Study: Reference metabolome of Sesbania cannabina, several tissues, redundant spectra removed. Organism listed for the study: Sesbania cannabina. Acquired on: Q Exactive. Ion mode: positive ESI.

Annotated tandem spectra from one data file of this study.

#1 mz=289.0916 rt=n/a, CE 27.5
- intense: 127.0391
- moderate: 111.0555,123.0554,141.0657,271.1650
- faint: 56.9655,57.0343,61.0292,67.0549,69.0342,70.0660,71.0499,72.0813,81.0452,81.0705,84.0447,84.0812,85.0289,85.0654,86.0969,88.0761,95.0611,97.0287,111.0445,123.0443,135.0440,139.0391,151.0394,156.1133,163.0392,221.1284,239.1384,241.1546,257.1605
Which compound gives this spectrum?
Composition C12H17O8+; not identified further.
Peaks:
69.0342: C4H5O+
81.0705: C6H9+
85.0289: C4H5O2+
123.0443: C7H7O2+ (loss of C5H10O6)
127.0391: C6H7O3+ (loss of C6H10O5)
135.0440: C8H7O2+ (loss of C4H10O6)
139.0391: C7H7O3+ (loss of C5H10O5)

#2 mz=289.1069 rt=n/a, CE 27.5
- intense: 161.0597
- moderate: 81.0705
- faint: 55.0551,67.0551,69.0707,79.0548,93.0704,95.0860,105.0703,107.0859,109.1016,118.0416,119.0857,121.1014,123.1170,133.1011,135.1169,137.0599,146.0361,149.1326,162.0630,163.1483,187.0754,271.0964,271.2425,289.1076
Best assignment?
Composition C16H17O5+; not identified further.
Peaks:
81.0705: C6H9+
93.0704: C7H9+ (loss of C9H8O5)
95.0860: C7H11+ (loss of C9H6O5)
107.0859: C8H11+ (loss of C8H6O5)
109.1016: C8H13+ (loss of C8H4O5)
161.0597: C10H9O2+ (loss of C6H8O3)
271.0964: C16H15O4+ (loss of H2O)
289.1076: C16H17O5+ (precursor)
Possible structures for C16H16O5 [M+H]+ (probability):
1,11b-Dihydro-11b-hydroxymedicarpin, COc1ccc2c(c1)OC1C2COC2=CC(=O)CCC21O 0.14
7,2'-Dihydroxy-4'-methoxyisoflavanol, COc1ccc(C2COc3cc(O)ccc3C2O)c(O)c1 0.03
other 0.83

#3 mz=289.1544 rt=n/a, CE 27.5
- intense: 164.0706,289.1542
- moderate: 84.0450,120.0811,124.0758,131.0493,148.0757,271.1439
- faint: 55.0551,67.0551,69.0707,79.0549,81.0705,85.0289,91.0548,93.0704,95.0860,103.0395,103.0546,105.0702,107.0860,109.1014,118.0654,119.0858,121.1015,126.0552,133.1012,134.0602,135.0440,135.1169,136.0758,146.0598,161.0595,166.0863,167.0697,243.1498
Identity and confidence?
Composition C16H21N2O3+; not identified further.
Peaks:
67.0551: C5H7+
79.0549: C6H7+
81.0705: C6H9+
84.0450: C4H6NO+
91.0548: C7H7+ (loss of C9H14N2O3)
93.0704: C7H9+ (loss of C9H12N2O3)
95.0860: C7H11+ (loss of C9H10N2O3)
103.0546: C8H7+ (loss of C8H14N2O3)
105.0702: C8H9+ (loss of C8H12N2O3)
107.0860: C8H11+ (loss of C8H10N2O3)
109.1014: C8H13+ (loss of C8H8N2O3)
118.0654: C8H8N+ (loss of C8H13NO3)
119.0858: C9H11+ (loss of C7H10N2O3)
120.0811: C8H10N+ (loss of C8H11NO3)
124.0758: C7H10NO+ (loss of C9H11NO2)
126.0552: C6H8NO2+ (loss of C10H13NO)
131.0493: C9H7O+ (loss of C7H14N2O2)
134.0602: C8H8NO+ (loss of C8H13NO2)
136.0758: C8H10NO+ (loss of C8H11NO2)
146.0598: C9H8NO+ (loss of C7H13NO2)
148.0757: C9H10NO+ (loss of C7H11NO2)
164.0706: C9H10NO2+ (loss of C7H11NO)
243.1498: C15H19N2O+ (loss of CH2O2)
271.1439: C16H19N2O2+ (loss of H2O)
289.1542: C16H21N2O3+ (precursor)

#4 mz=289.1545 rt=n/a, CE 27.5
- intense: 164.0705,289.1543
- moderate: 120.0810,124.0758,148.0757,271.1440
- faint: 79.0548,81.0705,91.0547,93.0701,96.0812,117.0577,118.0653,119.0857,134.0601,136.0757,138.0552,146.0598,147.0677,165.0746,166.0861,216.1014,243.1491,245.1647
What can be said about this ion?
Composition C16H21N2O3+; not identified further.
Peaks:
91.0547: C7H7+ (loss of C9H14N2O3)
118.0653: C8H8N+ (loss of C8H13NO3)
120.0810: C8H10N+ (loss of C8H11NO3)
124.0758: C7H10NO+ (loss of C9H11NO2)
134.0601: C8H8NO+ (loss of C8H13NO2)
136.0757: C8H10NO+ (loss of C8H11NO2)
146.0598: C9H8NO+ (loss of C7H13NO2)
148.0757: C9H10NO+ (loss of C7H11NO2)
164.0705: C9H10NO2+ (loss of C7H11NO)
243.1491: C15H19N2O+ (loss of CH2O2)
271.1440: C16H19N2O2+ (loss of H2O)
289.1543: C16H21N2O3+ (precursor)

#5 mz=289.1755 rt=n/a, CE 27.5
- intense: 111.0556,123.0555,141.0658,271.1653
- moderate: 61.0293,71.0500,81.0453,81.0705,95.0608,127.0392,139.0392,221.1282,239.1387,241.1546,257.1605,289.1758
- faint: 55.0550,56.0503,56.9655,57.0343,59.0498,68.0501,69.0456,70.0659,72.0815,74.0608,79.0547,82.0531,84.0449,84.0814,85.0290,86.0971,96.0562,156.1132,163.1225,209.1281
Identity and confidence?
C13H25N2O5+; most likely C13H24N2O5 as [M+H]+. No structure assigned.
Peaks:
55.0550: C4H7+
61.0293: C2H5O2+
68.0501: C4H6N+
70.0659: C4H8N+
71.0500: C4H7O+
72.0815: C4H10N+
74.0608: C3H8NO+
79.0547: C6H7+
81.0453: C4H5N2+
81.0705: C6H9+
84.0449: C4H6NO+
84.0814: C5H10N+
85.0290: C4H5O2+
86.0971: C5H12N+
95.0608: C5H7N2+ (loss of C8H18O5)
111.0556: C5H7N2O+ (loss of C8H18O4)
123.0555: C6H7N2O+ (loss of C7H18O4)
127.0392: C6H7O3+ (loss of C7H18N2O2)
139.0392: C7H7O3+ (loss of C6H18N2O2)
141.0658: C6H9N2O2+ (loss of C7H16O3)
163.1225: C10H15N2+ (loss of C3H10O5)
209.1281: C11H17N2O2+ (loss of C2H8O3)
221.1282: C12H17N2O2+ (loss of CH8O3)
239.1387: C12H19N2O3+ (loss of CH6O2)
241.1546: C12H21N2O3+ (loss of CH4O2)
271.1653: C13H23N2O4+ (loss of H2O)
289.1758: C13H25N2O5+ (precursor)

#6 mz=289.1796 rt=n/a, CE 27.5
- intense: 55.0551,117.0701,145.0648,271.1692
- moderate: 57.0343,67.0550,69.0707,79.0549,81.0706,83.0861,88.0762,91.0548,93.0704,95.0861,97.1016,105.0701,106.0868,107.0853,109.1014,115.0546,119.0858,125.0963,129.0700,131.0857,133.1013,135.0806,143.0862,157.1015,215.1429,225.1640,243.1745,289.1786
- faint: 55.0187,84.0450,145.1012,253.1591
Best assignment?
Composition C18H25O3+; not identified further.
Peaks:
55.0187: C3H3O+
55.0551: C4H7+
57.0343: C3H5O+
67.0550: C5H7+
69.0707: C5H9+
79.0549: C6H7+
81.0706: C6H9+
83.0861: C6H11+
91.0548: C7H7+ (loss of C11H18O3)
93.0704: C7H9+ (loss of C11H16O3)
95.0861: C7H11+ (loss of C11H14O3)
97.1016: C7H13+ (loss of C11H12O3)
105.0701: C8H9+ (loss of C10H16O3)
107.0853: C8H11+ (loss of C10H14O3)
109.1014: C8H13+ (loss of C10H12O3)
115.0546: C9H7+ (loss of C9H18O3)
117.0701: C9H9+ (loss of C9H16O3)
119.0858: C9H11+ (loss of C9H14O3)
125.0963: C8H13O+ (loss of C10H12O2)
129.0700: C10H9+ (loss of C8H16O3)
131.0857: C10H11+ (loss of C8H14O3)
133.1013: C10H13+ (loss of C8H12O3)
135.0806: C9H11O+ (loss of C9H14O2)
143.0862: C11H11+ (loss of C7H14O3)
145.0648: C10H9O+ (loss of C8H16O2)
145.1012: C11H13+ (loss of C7H12O3)
157.1015: C12H13+ (loss of C6H12O3)
215.1429: C15H19O+ (loss of C3H6O2)
225.1640: C17H21+ (loss of CH2O2 + H2O)
243.1745: C17H23O+ (loss of CH2O2)
253.1591: C18H21O+ (loss of 2 H2O)
271.1692: C18H23O2+ (loss of H2O)
289.1786: C18H25O3+ (precursor)

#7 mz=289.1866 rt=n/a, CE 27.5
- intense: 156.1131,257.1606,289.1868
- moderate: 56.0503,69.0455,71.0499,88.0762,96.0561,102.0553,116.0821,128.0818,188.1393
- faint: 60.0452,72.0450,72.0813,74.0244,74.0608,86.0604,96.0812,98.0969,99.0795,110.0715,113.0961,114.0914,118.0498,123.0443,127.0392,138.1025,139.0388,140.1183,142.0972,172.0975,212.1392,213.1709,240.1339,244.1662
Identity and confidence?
C12H25N4O4+; most likely C12H24N4O4 as [M+H]+. No structure assigned. Likely class: Carboxylic acids and derivatives.
Peaks:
56.0503: C3H6N+
60.0452: C2H6NO+
69.0455: C3H5N2+
71.0499: C4H7O+
72.0450: C3H6NO+
74.0244: C2H4NO2+
74.0608: C3H8NO+
88.0762: C4H10NO+
96.0561: C4H6N3+ (loss of C8H19NO4)
98.0969: C6H12N+ (loss of C6H13N3O4)
102.0553: C4H8NO2+ (loss of C8H17N3O2)
113.0961: C7H13O+ (loss of C5H12N4O3)
116.0821: C4H10N3O+ (loss of C8H15NO3)
128.0818: C5H10N3O+ (loss of C7H15NO3)
138.1025: C7H12N3+ (loss of C5H13NO4)
140.1183: C7H14N3+ (loss of C5H11NO4)
156.1131: C7H14N3O+ (loss of C5H11NO3)
188.1393: C8H18N3O2+ (loss of C4H7NO2)
240.1339: C11H18N3O3+ (loss of CH7NO)
257.1606: C11H21N4O3+ (loss of CH4O)
289.1868: C12H25N4O4+ (precursor)

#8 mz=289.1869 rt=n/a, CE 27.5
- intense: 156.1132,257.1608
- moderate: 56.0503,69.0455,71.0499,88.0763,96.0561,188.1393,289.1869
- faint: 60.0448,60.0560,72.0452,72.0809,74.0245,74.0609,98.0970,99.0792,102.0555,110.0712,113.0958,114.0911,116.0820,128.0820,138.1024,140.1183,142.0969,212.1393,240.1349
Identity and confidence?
C12H25N4O4+; most likely C12H24N4O4 as [M+H]+. No structure assigned. Likely class: Carboxylic acids and derivatives.
Peaks:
56.0503: C3H6N+
69.0455: C3H5N2+
71.0499: C4H7O+
72.0452: C3H6NO+
74.0245: C2H4NO2+
74.0609: C3H8NO+
88.0763: C4H10NO+
96.0561: C4H6N3+ (loss of C8H19NO4)
98.0970: C6H12N+ (loss of C6H13N3O4)
102.0555: C4H8NO2+ (loss of C8H17N3O2)
116.0820: C4H10N3O+ (loss of C8H15NO3)
128.0820: C5H10N3O+ (loss of C7H15NO3)
138.1024: C7H12N3+ (loss of C5H13NO4)
140.1183: C7H14N3+ (loss of C5H11NO4)
156.1132: C7H14N3O+ (loss of C5H11NO3)
188.1393: C8H18N3O2+ (loss of C4H7NO2)
240.1349: C11H18N3O3+ (loss of CH7NO)
257.1608: C11H21N4O3+ (loss of CH4O)
289.1869: C12H25N4O4+ (precursor)

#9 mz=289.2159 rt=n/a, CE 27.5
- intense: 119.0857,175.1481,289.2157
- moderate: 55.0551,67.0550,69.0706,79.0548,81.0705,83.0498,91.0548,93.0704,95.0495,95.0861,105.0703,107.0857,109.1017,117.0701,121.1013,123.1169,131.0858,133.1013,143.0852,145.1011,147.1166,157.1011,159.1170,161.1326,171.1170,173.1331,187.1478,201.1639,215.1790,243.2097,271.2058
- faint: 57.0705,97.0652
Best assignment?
Composition C19H29O2+; not identified further.
Peaks:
55.0551: C4H7+
57.0705: C4H9+
67.0550: C5H7+
69.0706: C5H9+
79.0548: C6H7+
81.0705: C6H9+
83.0498: C5H7O+
91.0548: C7H7+ (loss of C12H22O2)
93.0704: C7H9+ (loss of C12H20O2)
95.0495: C6H7O+ (loss of C13H22O)
95.0861: C7H11+ (loss of C12H18O2)
97.0652: C6H9O+ (loss of C13H20O)
105.0703: C8H9+ (loss of C11H20O2)
107.0857: C8H11+ (loss of C11H18O2)
109.1017: C8H13+ (loss of C11H16O2)
117.0701: C9H9+ (loss of C10H20O2)
119.0857: C9H11+ (loss of C10H18O2)
121.1013: C9H13+ (loss of C10H16O2)
123.1169: C9H15+ (loss of C10H14O2)
131.0858: C10H11+ (loss of C9H18O2)
133.1013: C10H13+ (loss of C9H16O2)
143.0852: C11H11+ (loss of C8H18O2)
145.1011: C11H13+ (loss of C8H16O2)
147.1166: C11H15+ (loss of C8H14O2)
157.1011: C12H13+ (loss of C7H16O2)
159.1170: C12H15+ (loss of C7H14O2)
161.1326: C12H17+ (loss of C7H12O2)
171.1170: C13H15+ (loss of C6H14O2)
173.1331: C13H17+ (loss of C6H12O2)
175.1481: C13H19+ (loss of C6H10O2)
187.1478: C14H19+ (loss of C5H10O2)
201.1639: C15H21+ (loss of C4H8O2)
215.1790: C16H23+ (loss of C3H6O2)
271.2058: C19H27O+ (loss of H2O)
289.2157: C19H29O2+ (precursor)
Possible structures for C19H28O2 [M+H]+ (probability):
CC(C=CC1=C(C)CCCC1(C)C)=CC=CC(C)C(=O)O 0.09
CC(C=O)=CC=CC1C(C)C=CC2CC(C)C(O)C(C)C21 0.03
other 0.88

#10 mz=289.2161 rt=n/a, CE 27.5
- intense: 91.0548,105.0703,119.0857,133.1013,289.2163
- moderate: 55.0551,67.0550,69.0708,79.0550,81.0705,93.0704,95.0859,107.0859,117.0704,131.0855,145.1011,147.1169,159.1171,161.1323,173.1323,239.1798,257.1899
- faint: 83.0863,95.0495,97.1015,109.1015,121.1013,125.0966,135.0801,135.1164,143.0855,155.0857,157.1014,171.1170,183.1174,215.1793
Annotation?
Composition C19H29O2+; not identified further.
Peaks:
55.0551: C4H7+
67.0550: C5H7+
69.0708: C5H9+
79.0550: C6H7+
81.0705: C6H9+
83.0863: C6H11+
91.0548: C7H7+ (loss of C12H22O2)
93.0704: C7H9+ (loss of C12H20O2)
95.0495: C6H7O+ (loss of C13H22O)
95.0859: C7H11+ (loss of C12H18O2)
97.1015: C7H13+ (loss of C12H16O2)
105.0703: C8H9+ (loss of C11H20O2)
107.0859: C8H11+ (loss of C11H18O2)
109.1015: C8H13+ (loss of C11H16O2)
117.0704: C9H9+ (loss of C10H20O2)
119.0857: C9H11+ (loss of C10H18O2)
121.1013: C9H13+ (loss of C10H16O2)
125.0966: C8H13O+ (loss of C11H16O)
131.0855: C10H11+ (loss of C9H18O2)
133.1013: C10H13+ (loss of C9H16O2)
135.1164: C10H15+ (loss of C9H14O2)
143.0855: C11H11+ (loss of C8H18O2)
145.1011: C11H13+ (loss of C8H16O2)
147.1169: C11H15+ (loss of C8H14O2)
155.0857: C12H11+ (loss of C7H18O2)
157.1014: C12H13+ (loss of C7H16O2)
159.1171: C12H15+ (loss of C7H14O2)
161.1323: C12H17+ (loss of C7H12O2)
171.1170: C13H15+ (loss of C6H14O2)
173.1323: C13H17+ (loss of C6H12O2)
239.1798: C18H23+ (loss of CH6O2)
257.1899: C18H25O+ (loss of CH4O)
289.2163: C19H29O2+ (precursor)

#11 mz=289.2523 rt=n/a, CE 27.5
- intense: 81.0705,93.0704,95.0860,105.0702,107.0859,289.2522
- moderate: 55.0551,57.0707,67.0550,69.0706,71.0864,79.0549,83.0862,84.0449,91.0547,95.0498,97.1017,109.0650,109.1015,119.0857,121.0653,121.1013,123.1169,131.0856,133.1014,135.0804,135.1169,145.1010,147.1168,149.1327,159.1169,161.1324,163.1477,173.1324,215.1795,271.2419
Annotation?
Composition C20H33O+; not identified further.
Peaks:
55.0551: C4H7+
57.0707: C4H9+
67.0550: C5H7+
69.0706: C5H9+
71.0864: C5H11+
79.0549: C6H7+
81.0705: C6H9+
83.0862: C6H11+
91.0547: C7H7+ (loss of C13H26O)
93.0704: C7H9+ (loss of C13H24O)
95.0498: C6H7O+ (loss of C14H26)
95.0860: C7H11+ (loss of C13H22O)
97.1017: C7H13+ (loss of C13H20O)
105.0702: C8H9+ (loss of C12H24O)
107.0859: C8H11+ (loss of C12H22O)
109.0650: C7H9O+ (loss of C13H24)
109.1015: C8H13+ (loss of C12H20O)
119.0857: C9H11+ (loss of C11H22O)
121.0653: C8H9O+ (loss of C12H24)
121.1013: C9H13+ (loss of C11H20O)
123.1169: C9H15+ (loss of C11H18O)
131.0856: C10H11+ (loss of C10H22O)
133.1014: C10H13+ (loss of C10H20O)
135.0804: C9H11O+ (loss of C11H22)
135.1169: C10H15+ (loss of C10H18O)
145.1010: C11H13+ (loss of C9H20O)
147.1168: C11H15+ (loss of C9H18O)
149.1327: C11H17+ (loss of C9H16O)
159.1169: C12H15+ (loss of C8H18O)
161.1324: C12H17+ (loss of C8H16O)
163.1477: C12H19+ (loss of C8H14O)
173.1324: C13H17+ (loss of C7H16O)
215.1795: C16H23+ (loss of C4H10O)
271.2419: C20H31+ (loss of H2O)
289.2522: C20H33O+ (precursor)

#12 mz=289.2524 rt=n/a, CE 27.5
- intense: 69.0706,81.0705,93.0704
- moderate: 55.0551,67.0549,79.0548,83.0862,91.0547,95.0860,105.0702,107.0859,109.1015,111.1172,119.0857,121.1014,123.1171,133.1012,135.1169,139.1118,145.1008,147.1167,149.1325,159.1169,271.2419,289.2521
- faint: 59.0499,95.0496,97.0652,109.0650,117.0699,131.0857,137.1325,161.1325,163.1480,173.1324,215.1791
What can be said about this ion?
Composition C20H33O+; not identified further. Likely class: Prenol lipids.
Peaks:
55.0551: C4H7+
59.0499: C3H7O+
67.0549: C5H7+
69.0706: C5H9+
79.0548: C6H7+
81.0705: C6H9+
83.0862: C6H11+
91.0547: C7H7+ (loss of C13H26O)
93.0704: C7H9+ (loss of C13H24O)
95.0496: C6H7O+ (loss of C14H26)
95.0860: C7H11+ (loss of C13H22O)
97.0652: C6H9O+ (loss of C14H24)
105.0702: C8H9+ (loss of C12H24O)
107.0859: C8H11+ (loss of C12H22O)
109.0650: C7H9O+ (loss of C13H24)
109.1015: C8H13+ (loss of C12H20O)
111.1172: C8H15+ (loss of C12H18O)
117.0699: C9H9+ (loss of C11H24O)
119.0857: C9H11+ (loss of C11H22O)
121.1014: C9H13+ (loss of C11H20O)
123.1171: C9H15+ (loss of C11H18O)
131.0857: C10H11+ (loss of C10H22O)
133.1012: C10H13+ (loss of C10H20O)
135.1169: C10H15+ (loss of C10H18O)
137.1325: C10H17+ (loss of C10H16O)
139.1118: C9H15O+ (loss of C11H18)
145.1008: C11H13+ (loss of C9H20O)
147.1167: C11H15+ (loss of C9H18O)
149.1325: C11H17+ (loss of C9H16O)
159.1169: C12H15+ (loss of C8H18O)
161.1325: C12H17+ (loss of C8H16O)
163.1480: C12H19+ (loss of C8H14O)
173.1324: C13H17+ (loss of C7H16O)
215.1791: C16H23+ (loss of C4H10O)
271.2419: C20H31+ (loss of H2O)
289.2521: C20H33O+ (precursor)

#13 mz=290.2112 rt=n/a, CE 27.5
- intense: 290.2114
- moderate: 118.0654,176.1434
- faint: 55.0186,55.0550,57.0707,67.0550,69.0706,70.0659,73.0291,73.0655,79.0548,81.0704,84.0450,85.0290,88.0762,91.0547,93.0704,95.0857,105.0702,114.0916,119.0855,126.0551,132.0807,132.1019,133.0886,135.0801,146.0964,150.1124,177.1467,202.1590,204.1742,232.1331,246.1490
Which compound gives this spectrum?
Composition C18H28NO2+; not identified further. Likely class: Pyridines and derivatives.
Peaks:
55.0550: C4H7+
69.0706: C5H9+
70.0659: C4H8N+
73.0291: C3H5O2+
84.0450: C4H6NO+
88.0762: C4H10NO+
118.0654: C8H8N+ (loss of C10H20O2)
132.0807: C9H10N+ (loss of C9H18O2)
132.1019: C6H14NO2+ (loss of C12H14)
146.0964: C10H12N+ (loss of C8H16O2)
176.1434: C12H18N+ (loss of C6H10O2)
290.2114: C18H28NO2+ (precursor)

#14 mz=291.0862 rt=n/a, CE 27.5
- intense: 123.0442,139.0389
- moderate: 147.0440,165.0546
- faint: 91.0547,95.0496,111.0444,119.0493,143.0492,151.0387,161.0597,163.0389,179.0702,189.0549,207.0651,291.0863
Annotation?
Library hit: epicatechin; C15H14O6; [M+H]+; Oc1ccc(C2Oc3cc(O)cc(O)c3CC2O)cc1O. The isomer 3`,4,4`,5,7-Pentahydroxyflavan (Oc1cc(O)c2c(c1)OC(c1ccc(O)c(O)c1)CC2O) fits about as well. Class: Phenylpropanoids and polyketides > Flavonoids.
Peaks:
91.0547: C7H7+
95.0496: C6H7O+ (loss of C9H8O5)
111.0444: C6H7O2+ (loss of C9H8O4)
119.0493: C8H7O+ (loss of C7H8O5)
123.0442: C7H7O2+ (loss of C8H8O4)
139.0389: C7H7O3+ (loss of C8H8O3)
143.0492: C10H7O+ (loss of C5H8O5)
147.0440: C9H7O2+ (loss of C6H8O4)
151.0387: C8H7O3+ (loss of C7H8O3)
161.0597: C10H9O2+ (loss of C5H6O4)
163.0389: C9H7O3+ (loss of C6H8O3)
165.0546: C9H9O3+ (loss of C6H6O3)
179.0702: C10H11O3+ (loss of C5H4O3)
189.0549: C11H9O3+ (loss of C4H6O3)
207.0651: C11H11O4+ (loss of C4H4O2)
291.0863: C15H15O6+ (precursor)

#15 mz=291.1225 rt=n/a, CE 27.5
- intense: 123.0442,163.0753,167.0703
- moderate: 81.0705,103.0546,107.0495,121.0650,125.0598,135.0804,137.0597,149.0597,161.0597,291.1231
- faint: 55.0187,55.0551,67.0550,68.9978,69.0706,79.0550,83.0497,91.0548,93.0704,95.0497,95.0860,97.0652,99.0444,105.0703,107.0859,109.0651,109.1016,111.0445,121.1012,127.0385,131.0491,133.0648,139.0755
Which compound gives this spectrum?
C16H19O5+; most likely C16H18O5 as [M+H]+. No structure assigned.
Peaks:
55.0551: C4H7+
67.0550: C5H7+
68.9978: C3HO2+
69.0706: C5H9+
79.0550: C6H7+
81.0705: C6H9+
91.0548: C7H7+
93.0704: C7H9+ (loss of C9H10O5)
95.0497: C6H7O+ (loss of C10H12O4)
95.0860: C7H11+ (loss of C9H8O5)
99.0444: C5H7O2+ (loss of C11H12O3)
103.0546: C8H7+ (loss of C8H12O5)
105.0703: C8H9+ (loss of C8H10O5)
107.0495: C7H7O+ (loss of C9H12O4)
107.0859: C8H11+ (loss of C8H8O5)
109.0651: C7H9O+ (loss of C9H10O4)
109.1016: C8H13+ (loss of C8H6O5)
111.0445: C6H7O2+ (loss of C10H12O3)
121.0650: C8H9O+ (loss of C8H10O4)
123.0442: C7H7O2+ (loss of C9H12O3)
125.0598: C7H9O2+ (loss of C9H10O3)
135.0804: C9H11O+ (loss of C7H8O4)
137.0597: C8H9O2+ (loss of C8H10O3)
139.0755: C8H11O2+ (loss of C8H8O3)
149.0597: C9H9O2+ (loss of C7H10O3)
161.0597: C10H9O2+ (loss of C6H10O3)
163.0753: C10H11O2+ (loss of C6H8O3)
167.0703: C9H11O3+ (loss of C7H8O2)
291.1231: C16H19O5+ (precursor)

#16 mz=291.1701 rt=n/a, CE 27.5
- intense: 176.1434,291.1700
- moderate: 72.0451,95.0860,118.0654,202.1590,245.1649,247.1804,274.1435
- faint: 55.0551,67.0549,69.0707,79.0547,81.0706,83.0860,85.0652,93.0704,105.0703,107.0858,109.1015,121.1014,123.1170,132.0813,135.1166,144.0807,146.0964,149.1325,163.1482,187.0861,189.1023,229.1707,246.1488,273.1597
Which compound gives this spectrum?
Composition C16H23N2O3+; not identified further.
Peaks:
69.0707: C5H9+
72.0451: C3H6NO+
81.0706: C6H9+
93.0704: C7H9+ (loss of C9H14N2O3)
95.0860: C7H11+ (loss of C9H12N2O3)
107.0858: C8H11+ (loss of C8H12N2O3)
109.1015: C8H13+ (loss of C8H10N2O3)
118.0654: C8H8N+ (loss of C8H15NO3)
121.1014: C9H13+ (loss of C7H10N2O3)
123.1170: C9H15+ (loss of C7H8N2O3)
144.0807: C10H10N+ (loss of C6H13NO3)
146.0964: C10H12N+ (loss of C6H11NO3)
149.1325: C11H17+ (loss of C5H6N2O3)
176.1434: C12H18N+ (loss of C4H5NO3)
202.1590: C14H20N+ (loss of C2H3NO3)
229.1707: C15H21N2+ (loss of CH2O3)
245.1649: C15H21N2O+ (loss of CH2O2)
247.1804: C15H23N2O+ (loss of CO2)
273.1597: C16H21N2O2+ (loss of H2O)
274.1435: C16H20NO3+ (loss of NH3)
291.1700: C16H23N2O3+ (precursor)

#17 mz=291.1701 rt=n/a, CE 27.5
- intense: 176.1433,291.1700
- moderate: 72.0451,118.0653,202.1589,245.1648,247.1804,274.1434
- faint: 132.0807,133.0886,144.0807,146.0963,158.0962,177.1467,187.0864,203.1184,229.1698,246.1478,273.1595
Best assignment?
Composition C16H23N2O3+; not identified further.
Peaks:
72.0451: C3H6NO+
118.0653: C8H8N+ (loss of C8H15NO3)
132.0807: C9H10N+ (loss of C7H13NO3)
144.0807: C10H10N+ (loss of C6H13NO3)
146.0963: C10H12N+ (loss of C6H11NO3)
176.1433: C12H18N+ (loss of C4H5NO3)
202.1589: C14H20N+ (loss of C2H3NO3)
229.1698: C15H21N2+ (loss of CH2O3)
245.1648: C15H21N2O+ (loss of CH2O2)
247.1804: C15H23N2O+ (loss of CO2)
273.1595: C16H21N2O2+ (loss of H2O)
274.1434: C16H20NO3+ (loss of NH3)
291.1700: C16H23N2O3+ (precursor)

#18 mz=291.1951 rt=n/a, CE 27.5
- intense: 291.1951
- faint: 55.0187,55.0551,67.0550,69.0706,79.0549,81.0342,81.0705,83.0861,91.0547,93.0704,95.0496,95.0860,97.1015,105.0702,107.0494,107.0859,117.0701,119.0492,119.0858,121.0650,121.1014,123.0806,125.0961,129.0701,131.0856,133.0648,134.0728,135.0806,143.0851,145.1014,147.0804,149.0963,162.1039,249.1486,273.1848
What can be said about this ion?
Composition C18H27O3+; not identified further.
Peaks:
55.0187: C3H3O+
55.0551: C4H7+
67.0550: C5H7+
69.0706: C5H9+
79.0549: C6H7+
81.0342: C5H5O+
81.0705: C6H9+
83.0861: C6H11+
91.0547: C7H7+
93.0704: C7H9+ (loss of C11H18O3)
95.0496: C6H7O+ (loss of C12H20O2)
95.0860: C7H11+ (loss of C11H16O3)
97.1015: C7H13+ (loss of C11H14O3)
105.0702: C8H9+ (loss of C10H18O3)
107.0494: C7H7O+ (loss of C11H20O2)
107.0859: C8H11+ (loss of C10H16O3)
117.0701: C9H9+ (loss of C9H18O3)
119.0492: C8H7O+ (loss of C10H20O2)
119.0858: C9H11+ (loss of C9H16O3)
121.0650: C8H9O+ (loss of C10H18O2)
121.1014: C9H13+ (loss of C9H14O3)
123.0806: C8H11O+ (loss of C10H16O2)
125.0961: C8H13O+ (loss of C10H14O2)
129.0701: C10H9+ (loss of C8H18O3)
131.0856: C10H11+ (loss of C8H16O3)
133.0648: C9H9O+ (loss of C9H18O2)
134.0728: C9H10O+•
135.0806: C9H11O+ (loss of C9H16O2)
143.0851: C11H11+ (loss of C7H16O3)
145.1014: C11H13+ (loss of C7H14O3)
147.0804: C10H11O+ (loss of C8H16O2)
149.0963: C10H13O+ (loss of C8H14O2)
162.1039: C11H14O+•
249.1486: C15H21O3+ (loss of C3H6)
273.1848: C18H25O2+ (loss of H2O)
291.1951: C18H27O3+ (precursor)
